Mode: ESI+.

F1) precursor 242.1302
115.054	999 [C9H7+]
116.063	991
117.065	235
125.017	133
132.082	164
133.096	150
151.031	141
153.034	186
168.055	415
169.061	139
Interpretation: Best structure, with high confidence: threo-Dihydrobupropion, CC(NC(C)(C)C)C(O)c1cccc(Cl)c1 (C13H20ClNO, [M+H]+). Confidence 0.93. It comes off at 225 s.
Structure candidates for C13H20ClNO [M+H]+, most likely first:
- threo-Dihydrobupropion, CC(NC(C)(C)C)C(O)c1cccc(Cl)c1: 0.93
- not listed: 0.07

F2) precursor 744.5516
95.087	66
184.073	999
240.240	58
251.157	59
267.266	78 [C18H35O+]
417.739	52
603.538	266 [C39H71O4+]
604.542	62
605.551	203 [C39H73O4+]
606.569	80
Interpretation: The ion is C41H79NO8P+. Likely class: Glycerophospholipids. Confidence 0.97. It comes off at 392 s.

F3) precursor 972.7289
264.266	313 [C18H34N+]
265.273	101
282.279	79 [C18H36NO+]
612.603	129 [C42H78NO+]
613.620	101
630.616	999 [C42H80NO2+]
631.617	387
632.613	80
954.717	265 [C54H100NO12+ (loss of H2O)]
955.724	146
Interpretation: Likely formula C54H101NO13 ([M+H]+, ion C54H102NO13+). Likely class: Sphingolipids. Confidence 0.95. It comes off at 479 s.

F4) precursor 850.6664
184.074	999
515.675	101
576.508	110 [C33H71NO4P+]
577.510	116
589.519	117 [C38H69O4+]
592.336	110
677.935	107
771.074	117
848.535	97
850.662	97 [C50H93NO7P+ precursor]
Interpretation: [M+H]+ of PC O-42:5, C50H92NO7P (rule-based lipid annotation). Sum composition; the individual chains are not resolved. It comes off at 451 s.

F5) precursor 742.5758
86.099	33
184.074	999
185.076	53
267.270	32
337.268	45
339.289	43 [C21H39O3+]
361.272	32
603.536	375 [C39H71O4+]
604.534	102
605.545	340
Interpretation: Lipid: PC O-34:3 (C42H80NO7P, [M+H]+). It comes off at 454 s.

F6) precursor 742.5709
184.074	999
601.518	39
603.531	150 [C39H71O4+]
604.536	64
605.547	124 [C39H73O4+]
Interpretation: Likely formula C42H80NO7P ([M+H]+, ion C42H81NO7P+). Likely class: Glycerophospholipids. Confidence 0.94. It comes off at 501 s.

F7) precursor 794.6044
184.073	999
185.078	41
186.078	46
352.283	38
605.549	209 [C39H73O4+]
606.554	206
607.563	51 [C39H75O4+]
794.602	122 [C46H85NO7P+ precursor]
Interpretation: Lipid: PC O-38:5 (C46H84NO7P, [M+H]+). It comes off at 477 s.

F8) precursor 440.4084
102.092	155 [C5H12NO+]
129.110	50
262.073	62
283.262	779 [C18H35O2+]
284.258	68 [C17H34NO2+]
301.295	60
340.319	999 [C21H42NO2+]
341.322	220
435.159	60
440.407	186 [C27H54NO3+ precursor]
Interpretation: Likely formula C27H53NO3 ([M+H]+, ion C27H54NO3+). Likely class: Fatty Acyls. Confidence 0.93. It comes off at 475 s.
Structure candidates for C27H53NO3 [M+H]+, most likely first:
- CCCCCCCCCCCCCCCC(=O)OCCN1C(C)(C)CC(O)CC1(C)C (in silico): 0.21
- not listed: 0.79

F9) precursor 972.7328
264.267	234 [C18H34N+]
265.271	135
282.285	101
600.604	99 [C41H78NO+]
612.610	205 [C42H78NO+]
613.607	106 [C39H81O4+]
630.614	999 [C42H80NO2+]
631.621	344
954.723	314 [C54H100NO12+ (loss of H2O)]
955.729	105
Interpretation: Likely formula C54H101NO13 ([M+H]+, ion C54H102NO13+). Confidence 0.95. It comes off at 446 s.

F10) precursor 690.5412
138.054	88 [C7H8NO2+]
168.065	156 [C8H10NO3+]
184.072	999
184.147	113
185.077	172
196.070	81
240.135	80 [C9H23NO4P+]
261.292	88
339.286	74 [C21H39O3+]
339.316	76
Interpretation: ether phosphatidylcholine; PC O-30:1; C38H76NO7P; [M+H]+. It comes off at 447 s.

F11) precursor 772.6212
164.010	83 [C4H7NO4P+]
184.075	999
185.083	120
222.122	84
321.723	105
340.296	70
438.192	142
629.545	66
631.568	99 [C41H75O4+]
772.621	124 [C44H87NO7P+ precursor]
Interpretation: Level 3: PC O-36:2 | C44H86NO7P | [M+H]+. It comes off at 370 s.

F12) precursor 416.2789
91.056	999
121.068	224
133.065	498 [C9H9O+]
135.081	538 [C9H11O+]
148.078	413
230.154	807 [C15H20NO+]
232.168	924 [C15H22NO+]
248.164	375 [C15H22NO2+]
380.257	770 [C25H34NO2+ (loss of 2 H2O)]
398.267	225 [C25H36NO3+ (loss of H2O)]
Interpretation: Level 2: Salmeterol | C25H37NO4 | [M+H]+ | OCc1cc(C(O)CNCCCCCCOCCCCc2ccccc2)ccc1O. Belongs to Benzenoids > Benzene and substituted derivatives. It comes off at 309 s.

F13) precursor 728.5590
97.069	164
109.104	144
121.104	120
184.074	513
245.234	130
337.272	999 [C21H37O3+]
338.281	165
339.295	361
340.291	180
363.290	122 [C23H39O3+]
Interpretation: The ion is C41H79NO7P+. Likely class: Glycerophospholipids. Confidence 0.96. It comes off at 417 s.

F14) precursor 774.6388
184.074	999
185.081	110 [C9H13O4+]
282.284	60
591.533	160 [C38H71O4+]
594.919	59
603.530	105
643.632	72
694.082	69
772.618	73
774.645	73
Interpretation: ether phosphatidylcholine; PC O-36:1; C44H88NO7P; [M+H]+. It comes off at 372 s.

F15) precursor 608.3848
89.063	396
90.064	97
133.088	999
177.112	656 [C8H17O4+]
221.135	108
265.170	102
272.130	96 [C16H18NO3+]
353.217	146
591.354	262 [C26H55O14+ (loss of NH3)]
608.384	233 [C26H58NO14+ precursor]
Interpretation: The ion is C26H58NO14+. Likely class: Organooxygen compounds. Confidence 0.94. It comes off at 209 s.

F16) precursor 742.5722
184.073	999
308.295	38
601.512	45
603.533	439 [C39H71O4+]
604.536	148
605.552	335 [C39H73O4+]
Interpretation: [M+H]+ of PC O-34:3, C42H80NO7P (rule-based lipid annotation). It comes off at 463 s.

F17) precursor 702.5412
184.074	999
265.254	80 [C18H33O+]
279.272	56
337.272	223 [C21H37O3+]
338.274	104
339.289	963 [C21H39O3+]
340.292	227
364.260	203
561.515	97
563.536	74 [C37H71O3+]
Interpretation: The ion is C39H77NO7P+. Likely class: Glycerophospholipids. Confidence 1.00. It comes off at 465 s.

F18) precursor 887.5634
203.181	55
283.018	205
341.302	365 [C21H41O3+]
625.524	76
627.533	999 [C41H71O4+]
628.541	400
629.541	220
630.544	64
885.544	85
885.629	51
Interpretation: Likely formula C47H83O13P ([M+H]+, ion C47H84O13P+). Likely class: Glycerophospholipids. Confidence 0.94. It comes off at 440 s.

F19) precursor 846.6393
86.098	76
149.060	74 [C9H9O2+]
158.022	109
165.202	77
184.074	999
642.547	68 [C41H72NO4+]
643.610	66
659.664	76
747.522	74
846.646	82
Interpretation: Level 3: PC O-42:7 | C50H88NO7P | [M+H]+. Sum composition; the individual chains are not resolved. It comes off at 493 s.

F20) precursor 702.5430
125.002	95
184.074	999
266.289	82
279.266	139 [C19H35O+]
337.272	291 [C21H37O3+]
338.278	120
339.289	854 [C21H39O3+]
340.292	212
364.262	237
365.262	73
Interpretation: The ion is C39H77NO7P+. Likely class: Glycerophospholipids. Confidence 1.00. It comes off at 432 s.

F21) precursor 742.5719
184.073	999
601.518	47 [C39H69O4+]
603.529	193
604.534	76
605.549	151 [C39H73O4+]
Interpretation: ether phosphatidylcholine; PC O-34:3; C42H80NO7P; [M+H]+. Sum composition; the individual chains are not resolved. It comes off at 480 s.

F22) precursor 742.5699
184.074	999
185.076	36
265.256	31
601.522	34
603.534	259 [C39H71O4+]
604.537	83
605.548	230 [C39H73O4+]
Interpretation: Level 3: PC O-34:3 | C42H80NO7P | [M+H]+. It comes off at 474 s.

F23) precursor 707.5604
184.076	143
240.241	53 [C14H30N3+]
252.989	43
262.211	92
307.271	195
365.277	999
365.329	57 [C21H41N4O+]
366.279	267
508.957	39
629.253	45
Interpretation: The ion is C38H76N4NaO6+. Confidence 0.98. It comes off at 326 s.

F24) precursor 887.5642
109.103	52
203.180	66 [C15H23+]
283.020	144 [C8H12O9P+]
341.302	306 [C21H41O3+]
625.517	80
627.532	999 [C41H71O4+]
628.534	373
629.548	153 [C41H73O4+]
630.540	56
885.539	121
Interpretation: Likely formula C47H83O13P ([M+H]+, ion C47H84O13P+). Likely class: Glycerophospholipids. Confidence 0.92. It comes off at 472 s.

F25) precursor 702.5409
184.073	999
265.254	60 [C18H33O+]
279.265	107 [C19H35O+]
337.271	257 [C21H37O3+]
338.277	52
339.288	862 [C21H39O3+]
340.290	117
364.261	196
365.265	51
438.287	57
Interpretation: The ion is C39H77NO7P+. Likely class: Glycerophospholipids. Confidence 1.00. It comes off at 464 s.

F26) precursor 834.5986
125.002	64
184.075	999
185.073	77
207.992	65
361.271	101 [C23H37O3+]
575.513	84
577.524	154
650.586	67
832.665	93
834.593	101 [C48H85NO8P+ precursor]
Interpretation: PC 40:6, C48H84NO8P, [M+H]+; phosphatidylcholine by its class-specific fragments. It comes off at 482 s.

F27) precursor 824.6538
164.929	57
184.075	999
185.078	100
223.089	53
314.109	51
339.287	53 [C21H39O3+]
379.142	61
676.428	61
725.050	55
774.008	55
Interpretation: Level 3: PC O-40:4 | C48H90NO7P | [M+H]+. Only the total of carbons and double bonds is known. It comes off at 417 s.

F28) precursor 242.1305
115.055	891 [C9H7+]
116.063	999
130.068	122
132.082	363 [C9H10N+]
133.089	118
151.031	209
153.031	173
168.058	691 [C9H11ClN+ (loss of C4H10O)]
169.062	134
170.056	188
Interpretation: Best structure, with high confidence: threo-Dihydrobupropion, CC(NC(C)(C)C)C(O)c1cccc(Cl)c1 (C13H20ClNO, [M+H]+). Likely class: Benzene and substituted derivatives. Confidence 0.95. It comes off at 235 s.
Structure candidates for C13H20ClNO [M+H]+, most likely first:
- threo-Dihydrobupropion, CC(NC(C)(C)C)C(O)c1cccc(Cl)c1: 0.95
- not listed: 0.05

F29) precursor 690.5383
119.088	76
125.006	139
184.074	999
185.076	79
204.083	72
322.294	73
361.271	70 [C23H37O3+]
428.062	83
549.477	112
690.546	84 [C38H77NO7P+ precursor]
Interpretation: ether phosphatidylcholine; PC O-30:1; C38H76NO7P; [M+H]+. It comes off at 472 s.

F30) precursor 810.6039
184.072	999
207.998	272
339.288	69 [C21H39O3+]
488.204	73
605.541	97
625.495	71 [C37H70O5P+]
627.525	211
629.555	66
671.622	89
810.598	89 [C46H85NO8P+ precursor]
Interpretation: phosphatidylcholine; PC 38:4; C46H84NO8P; [M+H]+. It comes off at 375 s.

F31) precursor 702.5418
184.074	999
185.077	35
265.253	34
279.268	83 [C19H35O+]
308.297	37
337.273	165 [C21H37O3+]
339.288	485 [C21H39O3+]
340.292	174
364.257	105 [C18H39NO4P+]
563.536	83 [C37H71O3+]
Interpretation: The ion is C39H77NO7P+. Likely class: Glycerophospholipids. Confidence 0.96. It comes off at 498 s.

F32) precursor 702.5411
109.104	108
123.119	107
184.074	999
185.076	110
279.264	103
337.272	318 [C21H37O3+]
338.279	105 [C17H41NO3P+]
339.289	746 [C21H39O3+]
340.288	112
364.258	155 [C18H39NO4P+]
Interpretation: The ion is C39H77NO7P+. Confidence 0.96. It comes off at 403 s.

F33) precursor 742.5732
184.074	999
185.076	31
601.522	57 [C39H69O4+]
603.535	135 [C39H71O4+]
605.551	115 [C39H73O4+]
Interpretation: Lipid: PC O-34:3 (C42H80NO7P, [M+H]+). Only the total of carbons and double bonds is known. It comes off at 505 s.

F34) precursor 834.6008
184.074	999
185.079	259
230.162	102
361.268	99
577.520	256 [C37H69O4+]
649.512	113
652.532	102
748.485	117 [C42H71NO8P+ (loss of C6H14)]
776.591	142 [C46H83NO6P+ (loss of C2H2O2)]
832.703	134
Interpretation: Level 3: PC 40:6 | C48H84NO8P | [M+H]+. It comes off at 448 s.

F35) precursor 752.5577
184.073	999
185.079	238
337.271	329 [C21H37O3+]
339.288	309 [C21H39O3+]
361.272	860 [C23H37O3+]
362.280	408 [C19H41NO3P+]
363.288	683 [C23H39O3+]
392.292	462
611.540	260 [C41H71O3+]
613.553	438 [C41H73O3+]
Interpretation: The ion is C43H79NO7P+. Likely class: Glycerophospholipids. Confidence 0.99. It comes off at 469 s.

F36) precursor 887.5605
97.105	62
174.091	68
184.073	105
203.181	72
283.022	192
341.302	235 [C21H41O3+]
342.307	106
627.534	999 [C41H71O4+]
628.535	326
629.538	118
Interpretation: Likely formula C47H83O13P ([M+H]+, ion C47H84O13P+). Likely class: Glycerophospholipids. Confidence 0.93. It comes off at 502 s.

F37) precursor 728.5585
184.075	456
263.244	115
337.273	999 [C21H37O3+]
338.278	235
339.288	831 [C21H39O3+]
340.290	135
363.282	103
390.291	112
392.289	140 [C20H43NO4P+]
589.554	183 [C39H73O3+]
Interpretation: The ion is C41H79NO7P+. Likely class: Glycerophospholipids. Confidence 1.00. It comes off at 446 s.

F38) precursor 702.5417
184.074	999
265.251	57 [C18H33O+]
266.284	52 [C18H36N+]
279.271	65
337.275	181 [C21H37O3+]
338.277	51
339.289	551 [C21H39O3+]
340.292	181
364.258	86 [C18H39NO4P+]
563.532	63
Interpretation: The ion is C39H77NO7P+. Likely class: Glycerophospholipids. Confidence 0.96. It comes off at 496 s.

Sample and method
Organism or sample type: Homo sapiens
Mass spectrometer: maXis
Sample: extract: ethyl acetate and methanol; clinical group: cystic fibrosis; material: sputum; method: Bruker maXis Impact II, C18 reversed-phase LC-MS/MS
Study: Longitudinal CF Sputum Samples
Keywords: Cystic Fibrosis
